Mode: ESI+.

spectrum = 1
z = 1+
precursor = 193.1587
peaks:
55.0551   1600 = C4H7+ (C9H14O lost)
67.0550   1730 = C5H7+ (C8H14O lost)
69.0342   630 = C4H5O+ (C9H16 lost)
69.0706   1720 = C5H9+ (C8H12O lost)
79.0549   780 = C6H7+ (C7H14O lost)
81.0706   1801 = C6H9+ (C7H12O lost)
83.0500   1400 = C5H7O+ (C8H14 lost)
83.0863   1110 = C6H11+ (C7H10O lost)
91.0548   1851 = C7H7+ (C6H14O lost)
93.0704   1851 = C7H9+ (C6H12O lost)
95.0861   4070 = C7H11+ (C6H10O lost)
105.0704   2490 = C8H9+ (C5H12O lost)
107.0860   2710 = C8H11+ (C5H10O lost)
109.0652   1020 = C7H9O+ (C6H12 lost)
109.1016   4709 = C8H13+ (C5H8O lost)
119.0859   7422 = C9H11+ (C4H10O lost)
121.1014   1730 = C9H13+ (C4H8O lost)
123.0806   1730 = C8H11O+ (C5H10 lost)
123.1170   840 = C9H15+ (C4H6O lost)
133.1013   8872 = C10H13+ (C3H8O lost)
135.1169   5449 = C10H15+ (C3H6O lost)
137.0963   1890 = C9H13O+ (C4H8 lost)
147.1168   2120 = C11H15+ (C2H6O lost)
149.1322   1070 = C11H17+ (C2H4O lost)
151.1482   930 = C11H19+ (C2H2O lost)
160.1249   610
175.1483   10000 = C13H19+ (H2O lost)
193.1589   5420 = C13H21O+ (precursor)
Assignment: The ion is C13H21O+. Confidence 1.00. CE 27.5.

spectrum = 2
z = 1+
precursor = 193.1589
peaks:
55.0551   1290 = C4H7+ (C9H14O lost)
67.0551   1591 = C5H7+ (C8H14O lost)
69.0707   1030 = C5H9+ (C8H12O lost)
71.0499   860 = C4H7O+ (C9H14 lost)
79.0550   2220 = C6H7+ (C7H14O lost)
81.0342   2250 = C5H5O+ (C8H16 lost)
81.0706   2549 = C6H9+ (C7H12O lost)
83.0498   1689 = C5H7O+ (C8H14 lost)
91.0549   4319 = C7H7+ (C6H14O lost)
93.0704   2959 = C7H9+ (C6H12O lost)
95.0498   1650 = C6H7O+ (C7H14 lost)
95.0861   1541 = C7H11+ (C6H10O lost)
105.0704   7822 = C8H9+ (C5H12O lost)
107.0860   3091 = C8H11+ (C5H10O lost)
109.0652   1470 = C7H9O+ (C6H12 lost)
109.1016   2910 = C8H13+ (C5H8O lost)
119.0859   5220 = C9H11+ (C4H10O lost)
121.1014   910 = C9H13+ (C4H8O lost)
123.0806   1100 = C8H11O+ (C5H10 lost)
131.0860   1689 = C10H11+ (C3H10O lost)
133.1014   10000 = C10H13+ (C3H8O lost)
135.1170   4050 = C10H15+ (C3H6O lost)
147.1169   6738 = C11H15+ (C2H6O lost)
149.0965   1970 = C10H13O+ (C3H8 lost)
165.1274   780 = C11H17O+ (C2H4 lost)
175.1124   1760
175.1483   3789 = C13H19+ (H2O lost)
193.1590   3540 = C13H21O+ (precursor)
Assignment: The ion is C13H21O+. Confidence 1.00. CE 27.5.

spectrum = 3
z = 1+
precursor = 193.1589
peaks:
55.0551   1040 = C4H7+ (C9H14O lost)
67.0551   1580 = C5H7+ (C8H14O lost)
69.0707   1920 = C5H9+ (C8H12O lost)
79.0551   930 = C6H7+ (C7H14O lost)
81.0342   770 = C5H5O+ (C8H16 lost)
81.0705   1630 = C6H9+ (C7H12O lost)
91.0549   2460 = C7H7+ (C6H14O lost)
93.0705   1689 = C7H9+ (C6H12O lost)
95.0498   820 = C6H7O+ (C7H14 lost)
95.0862   2410 = C7H11+ (C6H10O lost)
105.0704   3960 = C8H9+ (C5H12O lost)
107.0860   1830 = C8H11+ (C5H10O lost)
109.0652   640 = C7H9O+ (C6H12 lost)
109.1016   2910 = C8H13+ (C5H8O lost)
119.0859   7578 = C9H11+ (C4H10O lost)
121.1016   780 = C9H13+ (C4H8O lost)
123.0808   850 = C8H11O+ (C5H10 lost)
131.0853   650 = C10H11+ (C3H10O lost)
133.1014   10000 = C10H13+ (C3H8O lost)
135.1169   2300 = C10H15+ (C3H6O lost)
137.0961   950 = C9H13O+ (C4H8 lost)
145.1014   800 = C11H13+ (C2H8O lost)
147.1170   3081 = C11H15+ (C2H6O lost)
149.1328   720 = C11H17+ (C2H4O lost)
151.1484   660
175.1134   610
175.1483   9229 = C13H19+ (H2O lost)
193.1590   2690 = C13H21O+ (precursor)
Assignment: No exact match. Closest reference: b-Caryophyllene oxide, C=C1CCC2OC2(C)CCC2C1CC2(C)C ([M+H]+ 221.1900), shifted by -28.0313 (-C2H4). So [M+H]+ of C13H20O. The link is tentative. CE 27.5.

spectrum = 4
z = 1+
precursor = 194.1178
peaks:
56.9656   230
69.9656   230
91.0549   1479 = C7H7+ (C4H9NO2 lost)
116.0626   460
129.0699   400 = C10H9+ (CH7NO2 lost)
131.0490   330
131.0857   6611 = C10H11+ (CH5NO2 lost)
137.0597   440 = C8H9O2+ (C3H7N lost)
141.0700   450 = C11H9+ (2 H2O + NH3 lost)
144.0571   770
148.0512   240
149.0599   350 = C9H9O2+ (C2H7N lost)
159.0806   7612 = C11H11O+ (H2O + NH3 lost)
169.0763   350
177.0911   10000 = C11H13O2+ (NH3 lost)
194.1177   3850 = C11H16NO2+ (precursor)
Assignment: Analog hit: Salsolinol | CC1NCCc2cc(O)c(O)cc21 | [M+H]+ | delta +14.0157 | +CH2. Likely C11H15NO2, observed as [M+H]+. Reads as one more CH2 (methylated form or homolog). The formula is firmer than the structure. CE 27.5.

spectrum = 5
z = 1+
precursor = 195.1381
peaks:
55.0188   1740 = C3H3O+ (C9H16O lost)
55.0551   2321 = C4H7+ (C8H12O2 lost)
67.0551   1570 = C5H7+ (C7H12O2 lost)
69.0707   1060 = C5H9+ (C7H10O2 lost)
71.0500   800 = C4H7O+ (C8H12O lost)
79.0550   2460 = C6H7+ (C6H12O2 lost)
81.0706   9141 = C6H9+ (C6H10O2 lost)
83.0499   620 = C5H7O+ (C7H12O lost)
91.0548   1541 = C7H7+ (C5H12O2 lost)
93.0705   5742 = C7H9+ (C5H10O2 lost)
95.0861   3420 = C7H11+ (C5H8O2 lost)
97.0654   5459 = C6H9O+ (C6H10O lost)
105.0704   840 = C8H9+ (C4H10O2 lost)
107.0860   4951 = C8H11+ (C4H8O2 lost)
117.0338   1070
119.0858   620 = C9H11+ (C3H8O2 lost)
121.1014   1260 = C9H13+ (C3H6O2 lost)
131.0857   810 = C10H11+ (C2H8O2 lost)
133.1013   1639 = C10H13+ (C2H6O2 lost)
135.0810   600 = C9H11O+ (C3H8O lost)
135.1170   10000 = C10H15+ (C2H4O2 lost)
145.0286   1650
149.1325   1379 = C11H17+ (CH2O2 lost)
153.0916   850 = C9H13O2+ (C3H6 lost)
159.1171   1530 = C12H15+ (2 H2O lost)
177.0547   1440
177.1275   2230 = C12H17O+ (H2O lost)
195.1383   1410 = C12H19O2+ (precursor)
Assignment: The ion is C12H19O2+. Confidence 1.00. CE 27.5.

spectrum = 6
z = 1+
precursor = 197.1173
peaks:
67.0550   620
70.9587   750
72.9380   400
79.0551   720 = C6H7+ (C5H10O3 lost)
81.0706   940 = C6H9+ (C5H8O3 lost)
91.0549   1830 = C7H7+ (C4H10O3 lost)
93.0705   2271 = C7H9+ (C4H8O3 lost)
95.0497   860 = C6H7O+ (C5H10O2 lost)
95.0861   420 = C7H11+ (C4H6O3 lost)
105.0703   3511 = C8H9+ (C3H8O3 lost)
107.0860   7100 = C8H11+ (C3H6O3 lost)
109.0652   410 = C7H9O+ (C4H8O2 lost)
109.1015   750 = C8H13+ (C3H4O3 lost)
111.9848   980
119.0858   1010 = C9H11+ (C2H6O3 lost)
121.0652   670 = C8H9O+ (C3H8O2 lost)
123.1174   450 = C9H15+ (C2H2O3 lost)
132.9585   1960
133.1014   6958 = C10H13+ (CH2O2 + H2O lost)
135.1169   5752 = C10H15+ (CH2O3 lost)
137.0964   610 = C9H13O+ (C2H4O2 lost)
150.9689   1331
151.1116   570 = C10H15O+ (CH2O2 lost)
155.9743   1290
161.0961   3340 = C11H13O+ (2 H2O lost)
173.9850   1120
179.1068   10000 = C11H15O2+ (H2O lost)
197.1173   7388 = C11H17O3+ (precursor)
Assignment: Loliolide, C11H16O3, [M+H]+, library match (level 2). SMILES CC1(C)CC(O)CC2(C)OC(=O)C=C12. CE 27.5.

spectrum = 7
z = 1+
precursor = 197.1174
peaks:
55.0551   510
67.0551   690
70.9587   1520
72.9379   960
79.0550   740 = C6H7+ (C5H10O3 lost)
81.0706   720 = C6H9+ (C5H8O3 lost)
91.0548   2120 = C7H7+ (C4H10O3 lost)
93.0704   2739 = C7H9+ (C4H8O3 lost)
95.0496   880 = C6H7O+ (C5H10O2 lost)
105.0338   480
105.0704   3491 = C8H9+ (C3H8O3 lost)
107.0860   6890 = C8H11+ (C3H6O3 lost)
109.0651   530 = C7H9O+ (C4H8O2 lost)
109.1015   670 = C8H13+ (C3H4O3 lost)
111.9848   1500
119.0859   800 = C9H11+ (C2H6O3 lost)
121.0650   680 = C8H9O+ (C3H8O2 lost)
132.9584   3210
133.1013   7700 = C10H13+ (CH2O2 + H2O lost)
135.1169   6318 = C10H15+ (CH2O3 lost)
137.0964   690 = C9H13O+ (C2H4O2 lost)
150.9688   2120
151.1118   800 = C10H15O+ (CH2O2 lost)
155.9744   1930
161.0962   3430 = C11H13O+ (2 H2O lost)
173.9851   1920
179.1068   10000 = C11H15O2+ (H2O lost)
197.1173   6338 = C11H17O3+ (precursor)
Assignment: Level 3: C11H16O3 | [M+H]+ | Loliolide or isomer | CC1(C)CC(O)CC2(C)OC(=O)C=C12. CE 27.5.

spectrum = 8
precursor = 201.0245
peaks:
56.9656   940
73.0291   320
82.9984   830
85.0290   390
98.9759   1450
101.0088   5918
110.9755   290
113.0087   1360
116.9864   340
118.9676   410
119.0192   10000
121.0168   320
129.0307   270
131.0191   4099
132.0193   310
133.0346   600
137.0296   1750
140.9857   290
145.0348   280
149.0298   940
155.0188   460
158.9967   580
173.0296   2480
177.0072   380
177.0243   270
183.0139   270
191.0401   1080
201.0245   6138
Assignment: Not annotated. CE 27.5.

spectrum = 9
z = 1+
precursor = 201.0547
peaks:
69.0707   310
81.0706   190
91.0549   650
97.0655   400
102.0469   960 = C8H6+•
105.0703   170
115.0546   2140 = C9H7+ (C3H2O3 lost)
117.0702   990 = C9H9+ (C3O3 lost)
118.9675   170
130.0415   1639 = C9H6O+•
131.0857   180
133.0648   160
137.0600   390
143.0495   410 = C10H7O+ (C2H2O2 lost)
145.0649   2600 = C10H9O+ (C2O2 lost)
145.1017   270
155.0608   210
155.0856   570
158.0364   3740 = C10H6O2+•
159.1168   220
162.0314   840 = C9H6O3+•
173.0599   5518 = C11H9O2+ (CO lost)
183.0803   300
184.0810   260
186.0312   1390 = C11H6O3+•
186.0675   170
191.0703   190
201.0547   10000 = C12H9O3+ (precursor)
Assignment: The ion is C12H9O3+. Confidence 1.00. CE 27.5.

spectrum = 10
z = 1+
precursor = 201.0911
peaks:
91.0548   260 = C7H7+ (C6H6O2 lost)
103.0548   140
105.0703   160
115.0546   650 = C9H7+ (C4H6O2 lost)
117.0702   840 = C9H9+ (C4H4O2 lost)
128.0622   450
129.0701   550 = C10H9+ (C3H4O2 lost)
131.0496   210 = C9H7O+ (C4H6O lost)
131.0858   150
133.0650   230 = C9H9O+ (C4H4O lost)
144.0569   210
145.0649   1010 = C10H9O+ (C3H4O lost)
145.1013   410 = C11H13+ (C2O2 lost)
153.0699   970 = C12H9+ (CH4O2 lost)
154.0779   420
155.0604   410
155.0856   4619 = C12H11+ (CH2O2 lost)
157.0651   390 = C11H9O+ (C2H4O lost)
158.0724   120
160.0520   230
165.0700   330 = C13H9+ (2 H2O lost)
168.0570   230
173.0598   1700 = C11H9O2+ (C2H4 lost)
173.0957   350 = C12H13O+ (CO lost)
183.0806   2040 = C13H11O+ (H2O lost)
185.0598   170
186.0677   630 = C12H10O2+•
201.0911   10000 = C13H13O2+ (precursor)
Assignment: The ion is C13H13O2+. Confidence 1.00. CE 27.5.

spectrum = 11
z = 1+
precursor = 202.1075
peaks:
55.0188   750 = C3H3O+ (C6H13NO3 lost)
56.9657   1230
57.0708   2959 = C4H9+ (C5H7NO4 lost)
67.0551   1250 = C5H7+ (C4H9NO4 lost)
69.0708   950 = C5H9+ (C4H7NO4 lost)
70.0295   2010 = C3H4NO+ (C6H12O3 lost)
72.0452   2539 = C3H6NO+ (C6H10O3 lost)
73.0293   1801 = C3H5O2+ (C6H11NO2 lost)
74.0973   1410 = C4H12N+ (C5H4O4 lost)
84.0451   2260 = C4H6NO+ (C5H10O3 lost)
85.0655   830 = C5H9O+ (C4H7NO3 lost)
95.0498   1670 = C6H7O+ (C3H9NO3 lost)
96.0813   820 = C6H10N+ (C3H6O4 lost)
98.0243   3711 = C4H4NO2+ (C5H12O2 lost)
98.9760   810
100.0398   5532 = C4H6NO2+ (C5H10O2 lost)
113.0600   970 = C6H9O2+ (C3H7NO2 lost)
114.0554   900 = C5H8NO2+ (C4H8O2 lost)
114.9569   750
116.0346   2490 = C4H6NO3+ (C5H10O lost)
124.0760   3940 = C7H10NO+ (C2H6O3 lost)
128.0345   3069 = C5H6NO3+ (C4H10O lost)
142.0865   3840 = C7H12NO2+ (C2H4O2 lost)
156.1022   2881 = C8H14NO2+ (CH2O2 lost)
158.1176   1060 = C8H16NO2+ (CO2 lost)
160.0968   950 = C7H14NO3+ (C2H2O lost)
184.0971   3269 = C9H14NO3+ (H2O lost)
202.1076   10000 = C9H16NO4+ (precursor)
Assignment: The ion is C9H16NO4+. Confidence 1.00. CE 27.5.

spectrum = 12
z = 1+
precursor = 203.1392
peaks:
55.0551   330
56.0504   670 = C3H6N+ (C6H13NO3 lost)
56.9657   600
57.0708   2871 = C4H9+ (C5H10N2O3 lost)
60.0453   560 = C2H6NO+ (C7H13NO2 lost)
68.0503   260
69.8960   280
70.0658   250
74.0972   9092 = C4H12N+ (C5H7NO3 lost)
83.0610   270
84.0451   10000 = C4H6NO+ (C5H13NO2 lost)
85.0290   720 = C4H5O2+ (C5H14N2O lost)
91.0548   500 = C7H7+ (C2H12N2O3 lost)
97.0290   370
98.9760   750
100.0398   280
102.0555   900 = C4H8NO2+ (C5H11NO lost)
114.0553   950 = C5H8NO2+ (C4H11NO lost)
116.9863   290
119.0860   310
120.9653   280
126.0554   280
130.0501   4041 = C5H8NO3+ (C4H11N lost)
147.0438   460
157.1337   1890 = C8H17N2O+ (CH2O2 lost)
176.1071   790
186.1126   7319 = C9H16NO3+ (NH3 lost)
203.1395   1410 = C9H19N2O3+ (precursor)
Assignment: Likely formula C9H18N2O3 ([M+H]+, ion C9H19N2O3+). Confidence 0.95. CE 27.5.
Candidates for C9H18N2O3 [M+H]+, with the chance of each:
- 5% 2-amino-5-(butylamino)-5-oxopentanoic acid, CCCCNC(=O)CCC(N)C(=O)O
- 5% 2-amino-5-(2-methylpropylamino)-5-oxopentanoic acid, CC(C)CNC(=O)CCC(N)C(=O)O (in silico)
- 90% none of these

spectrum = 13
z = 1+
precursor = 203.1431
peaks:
67.0550   290
69.0708   280
79.0549   450 = C6H7+ (C8H12O lost)
81.0706   550 = C6H9+ (C8H10O lost)
91.0549   280
93.0704   290
95.0862   770 = C7H11+ (C7H8O lost)
105.0704   2120 = C8H9+ (C6H10O lost)
107.0859   440 = C8H11+ (C6H8O lost)
109.1015   440 = C8H13+ (C6H6O lost)
119.0859   1150 = C9H11+ (C5H8O lost)
121.1013   230
123.0808   280
133.0650   10000 = C9H9O+ (C5H10 lost)
133.1011   640 = C10H13+ (C4H6O lost)
145.1011   240
147.0806   240
147.1170   880 = C11H15+ (C3H4O lost)
157.1012   270
159.1171   260
161.0961   390
161.1325   490 = C12H17+ (C2H2O lost)
185.1326   660 = C14H17+ (H2O lost)
203.1432   3979 = C14H19O+ (precursor)
Assignment: The ion is C14H19O+. Confidence 1.00. CE 27.5.

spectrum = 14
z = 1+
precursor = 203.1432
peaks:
71.0500   880 = C4H7O+ (C10H12 lost)
79.0550   650 = C6H7+ (C8H12O lost)
81.0705   1910 = C6H9+ (C8H10O lost)
91.0548   2010 = C7H7+ (C7H12O lost)
93.0705   1090 = C7H9+ (C7H10O lost)
95.0861   1880 = C7H11+ (C7H8O lost)
105.0703   3130 = C8H9+ (C6H10O lost)
107.0860   1140 = C8H11+ (C6H8O lost)
109.1017   690 = C8H13+ (C6H6O lost)
117.0702   6841 = C9H9+ (C5H10O lost)
119.0859   4380 = C9H11+ (C5H8O lost)
128.0621   780
129.0701   1580 = C10H9+ (C4H10O lost)
130.0779   930
131.0857   6738 = C10H11+ (C4H8O lost)
133.1014   3000 = C10H13+ (C4H6O lost)
142.0778   870
143.0856   2480 = C11H11+ (C3H8O lost)
145.1014   2260 = C11H13+ (C3H6O lost)
147.1170   1550 = C11H15+ (C3H4O lost)
157.1014   3059 = C12H13+ (C2H6O lost)
159.1170   10000 = C12H15+ (C2H4O lost)
161.0601   850
161.0964   1220 = C11H13O+ (C3H6 lost)
161.1326   2321 = C12H17+ (C2H2O lost)
175.1483   650 = C13H19+ (CO lost)
185.1327   3611 = C14H17+ (H2O lost)
203.1432   8540 = C14H19O+ (precursor)
Assignment: The ion is C14H19O+. Confidence 1.00. CE 27.5.
Candidates, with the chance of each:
- 35% 5-(4-propan-2-ylphenyl)pentanoic acid, CC(C)c1ccc(CCCCC(=O)O)cc1 as [M+H-H2O]+
- 7% 3-(3-methyl-2,3-dihydro-1H-inden-5-yl)butanal, CC(CC=O)c1ccc2c(c1)C(C)CC2 as [M+H]+
- 6% 3-[4-(2-hydroxy-2-methylpropyl)phenyl]butanal, CC(CC=O)c1ccc(CC(C)(C)O)cc1 as [M+H-H2O]+
- 52% none of these

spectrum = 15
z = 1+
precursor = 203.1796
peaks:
55.0551   1429 = C4H7+ (C11H16 lost)
60.0453   710
67.0551   1730 = C5H7+ (C10H16 lost)
69.0707   1830 = C5H9+ (C10H14 lost)
79.0550   1020 = C6H7+ (C9H16 lost)
81.0706   2321 = C6H9+ (C9H14 lost)
91.0549   2529 = C7H7+ (C8H16 lost)
93.0705   1830 = C7H9+ (C8H14 lost)
95.0861   5010 = C7H11+ (C8H12 lost)
105.0704   6182 = C8H9+ (C7H14 lost)
107.0860   3689 = C8H11+ (C7H12 lost)
109.1017   2830 = C8H13+ (C7H10 lost)
117.0703   900 = C9H9+ (C6H14 lost)
119.0859   7622 = C9H11+ (C6H12 lost)
121.1014   1650 = C9H13+ (C6H10 lost)
131.0857   5039 = C10H11+ (C5H12 lost)
133.1014   8730 = C10H13+ (C5H10 lost)
143.0859   910
145.1013   1820 = C11H13+ (C4H10 lost)
147.1170   6089 = C11H15+ (C4H8 lost)
157.1011   880
159.1170   1560 = C12H15+ (C3H8 lost)
161.0964   900
161.1327   3379 = C12H17+ (C3H6 lost)
173.1328   2959 = C13H17+ (C2H6 lost)
175.1484   1570 = C13H19+ (C2H4 lost)
185.1328   1639
203.1797   10000 = C15H23+ (precursor)
Assignment: The ion is C15H23+. Confidence 1.00. CE 27.5.

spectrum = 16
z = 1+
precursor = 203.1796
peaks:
55.0552   1080 = C4H7+ (C11H16 lost)
57.0707   540 = C4H9+ (C11H14 lost)
60.0453   650
67.0551   2030 = C5H7+ (C10H16 lost)
69.0707   1660 = C5H9+ (C10H14 lost)
79.0549   1140 = C6H7+ (C9H16 lost)
81.0706   4021 = C6H9+ (C9H14 lost)
84.0449   620
91.0549   2130 = C7H7+ (C8H16 lost)
93.0705   2209 = C7H9+ (C8H14 lost)
95.0861   5601 = C7H11+ (C8H12 lost)
105.0704   9971 = C8H9+ (C7H14 lost)
107.0860   2971 = C8H11+ (C7H12 lost)
109.1017   3479 = C8H13+ (C7H10 lost)
119.0859   5981 = C9H11+ (C6H12 lost)
121.1015   2000 = C9H13+ (C6H10 lost)
123.1172   650 = C9H15+ (C6H8 lost)
126.0552   910
131.0856   830 = C10H11+ (C5H12 lost)
133.1014   5620 = C10H13+ (C5H10 lost)
145.1016   1200 = C11H13+ (C4H10 lost)
147.1169   7808 = C11H15+ (C4H8 lost)
159.1172   1230 = C12H15+ (C3H8 lost)
161.0966   600
161.1328   2590 = C12H17+ (C3H6 lost)
175.1485   1320 = C13H19+ (C2H4 lost)
185.1326   540
203.1797   10000 = C15H23+ (precursor)
Assignment: The ion is C15H23+. Confidence 1.00. CE 27.5.

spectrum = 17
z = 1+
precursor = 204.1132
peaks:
53.0396   370
60.0453   2791 = C2H6NO+ (C9H8N2 lost)
68.0502   640 = C4H6N+ (C7H8N2O lost)
84.0450   1479 = C4H6NO+ (C7H8N2 lost)
85.0290   510
85.0768   450 = C4H9N2+ (C7H5NO lost)
92.0501   1140 = C6H6N+ (C5H8N2O lost)
95.0498   380
96.0450   1450 = C5H6NO+ (C6H8N2 lost)
97.0289   1379
98.0605   320
99.0446   200
110.0602   370
114.0553   1240
116.9522   260
119.0607   10000 = C7H7N2+ (C4H7NO lost)
120.0446   1360 = C7H6NO+ (C4H8N2 lost)
126.0552   1980
138.0550   300
144.0656   320
145.0397   1340 = C8H5N2O+ (C3H9N lost)
149.0235   480
162.0662   6450 = C8H8N3O+ (C3H6 lost)
168.0656   300
186.0761   230
188.1068   270
189.1149   400
Assignment: Likely formula C11H13N3O ([M+H]+, ion C11H14N3O+). Confidence 0.90. CE 27.5.
Candidates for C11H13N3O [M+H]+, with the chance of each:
- 19% CC(C)NC(=O)Nc1ccccc1C#N
- 81% none of these

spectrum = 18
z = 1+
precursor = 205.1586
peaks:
55.0551   340 = C4H7+ (C10H14O lost)
57.0708   620 = C4H9+ (C10H12O lost)
65.0393   260 = C5H5+ (C9H16O lost)
69.0707   560 = C5H9+ (C9H12O lost)
79.0552   490 = C6H7+ (C8H14O lost)
81.0704   320 = C6H9+ (C8H12O lost)
91.0548   1880 = C7H7+ (C7H14O lost)
93.0705   1580 = C7H9+ (C7H12O lost)
95.0860   300 = C7H11+ (C7H10O lost)
105.0704   1070 = C8H9+ (C6H12O lost)
107.0497   520 = C7H7O+ (C7H14 lost)
107.0860   2310 = C8H11+ (C6H10O lost)
115.0545   1090
116.0622   380
117.0701   820 = C9H9+ (C5H12O lost)
119.0857   450 = C9H11+ (C5H10O lost)
121.0287   440
121.0650   430 = C8H9O+ (C6H12 lost)
121.1015   1050 = C9H13+ (C5H8O lost)
123.0806   300 = C8H11O+ (C6H10 lost)
131.0858   3501 = C10H11+ (C4H10O lost)
135.0806   6138 = C9H11O+ (C5H10 lost)
135.1170   320 = C10H15+ (C4H6O lost)
145.1013   1130 = C11H13+ (C3H8O lost)
149.0235   3469
149.0963   5762 = C10H13O+ (C4H8 lost)
187.1482   330 = C14H19+ (H2O lost)
205.1589   10000 = C14H21O+ (precursor)
Assignment: The ion is C14H21O+. Confidence 1.00. CE 27.5.

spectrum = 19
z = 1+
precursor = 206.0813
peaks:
65.0395   260
67.0551   2380 = C5H7+ (C6H5NO3 lost)
79.0550   580 = C6H7+ (C5H5NO3 lost)
81.0705   240
82.0293   400 = C4H4NO+ (C7H8O2 lost)
94.0656   260
95.0497   1300 = C6H7O+ (C5H5NO2 lost)
96.0450   510 = C5H6NO+ (C6H6O2 lost)
105.0703   350
107.0496   230
107.0734   440
108.0812   1899 = C7H10N+ (C4H2O3 lost)
110.0604   660 = C6H8NO+ (C5H4O2 lost)
120.0811   280
121.0288   270
122.0320   610
122.0603   210
122.0967   830 = C8H12N+ (C3O3 lost)
133.0649   430 = C9H9O+ (C2H3NO2 lost)
135.0678   210
150.0914   3730 = C9H12NO+ (C2O2 lost)
177.0913   520
178.0864   10000 = C10H12NO2+ (CO lost)
189.0911   1281
206.0813   6201 = C11H12NO3+ (precursor)
Assignment: The ion is C11H12NO3+. Confidence 1.00. CE 27.5.

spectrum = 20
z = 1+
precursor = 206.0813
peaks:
87.0083   210
91.0549   340
93.0705   280
103.0547   1470 = C8H7+ (C3H5NO3 lost)
118.0655   1790 = C8H8N+ (C3H4O3 lost)
120.0811   10000 = C8H10N+ (C3H2O3 lost)
146.0602   1440 = C9H8NO+ (C2H4O2 lost)
178.0867   230
188.0707   1010 = C11H10NO2+ (H2O lost)
206.0812   740 = C11H12NO3+ (precursor)
Assignment: The ion is C11H12NO3+. Confidence 1.00. CE 27.5.
Candidates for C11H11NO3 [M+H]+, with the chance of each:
- 12% 3-(2,3-dihydroindol-1-yl)-3-oxopropanoic acid, O=C(O)CC(=O)N1CCc2ccccc21
- 3% O=C(O)CC(=O)NC=Cc1ccccc1 (in silico)
- 85% none of these

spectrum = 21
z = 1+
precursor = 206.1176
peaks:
56.9656   260
57.0344   340 = C3H5O+ (C9H11NO lost)
61.0293   400 = C2H5O2+ (C10H11N lost)
69.0343   230 = C4H5O+ (C8H11NO lost)
73.0292   310 = C3H5O2+ (C9H11N lost)
84.0815   1790 = C5H10N+ (C7H6O2 lost)
85.0291   250 = C4H5O2+ (C8H11N lost)
98.9760   340
101.0087   260
119.0188   360
124.0759   500 = C7H10NO+ (C5H6O lost)
128.0231   260
131.0857   190
142.0864   200
143.0856   390 = C11H11+ (CH5NO2 lost)
148.0519   210
159.0806   220 = C11H11O+ (CH5NO lost)
160.0524   290
160.1120   200
161.0599   340 = C10H9O2+ (C2H7N lost)
162.0548   540 = C9H8NO2+ (C3H8 lost)
164.0708   670 = C9H10NO2+ (C3H6 lost)
171.0803   340 = C12H11O+ (H2O + NH3 lost)
176.0711   320 = C10H10NO2+ (C2H6 lost)
177.0785   5332 = C10H11NO2+•
188.1075   390 = C12H14NO+ (H2O lost)
189.0910   190
206.1178   10000 = C12H16NO2+ (precursor)
Assignment: The ion is C12H16NO2+. Confidence 0.92. CE 27.5.
Candidates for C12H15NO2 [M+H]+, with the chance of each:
- 12% CCCC1=NCCc2cc(O)c(O)cc21 (in silico)
- 88% none of these

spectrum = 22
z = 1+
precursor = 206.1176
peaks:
55.0551   880 = C4H7+ (C8H9NO2 lost)
79.0549   310
91.0548   650 = C7H7+ (C5H9NO2 lost)
93.0701   260
106.0656   1030 = C7H8N+ (C5H8O2 lost)
107.0495   1930 = C7H7O+ (C5H9NO lost)
120.0575   290
121.0650   800 = C8H9O+ (C4H7NO lost)
123.0443   3000 = C7H7O2+ (C5H9N lost)
131.0857   630 = C10H11+ (C2H5NO2 lost)
133.0649   230
134.0365   380
134.0602   1740 = C8H8NO+ (C4H8O lost)
135.0441   2130 = C8H7O2+ (C4H9N lost)
135.0678   650
135.0806   250
147.0441   1740 = C9H7O2+ (C3H9N lost)
148.0519   5742 = C9H8O2+•
149.0600   450 = C9H9O2+ (C3H7N lost)
149.0960   460 = C10H13O+ (C2H3NO lost)
159.0800   280
164.0707   5532 = C9H10NO2+ (C3H6 lost)
176.0832   410
177.0911   10000 = C11H13O2+ (CH3N lost)
188.1067   290
189.0912   650 = C12H13O2+ (NH3 lost)
206.1176   2859 = C12H16NO2+ (precursor)
Assignment: The ion is C12H16NO2+. Confidence 0.99. CE 27.5.

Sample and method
Species named by the depositors: Adiantum capillus-veneris
Instrument: Q Exactive
Study: Reference metabolome of Adiantum capillus-veneris, several tissues, redundant spectra removed
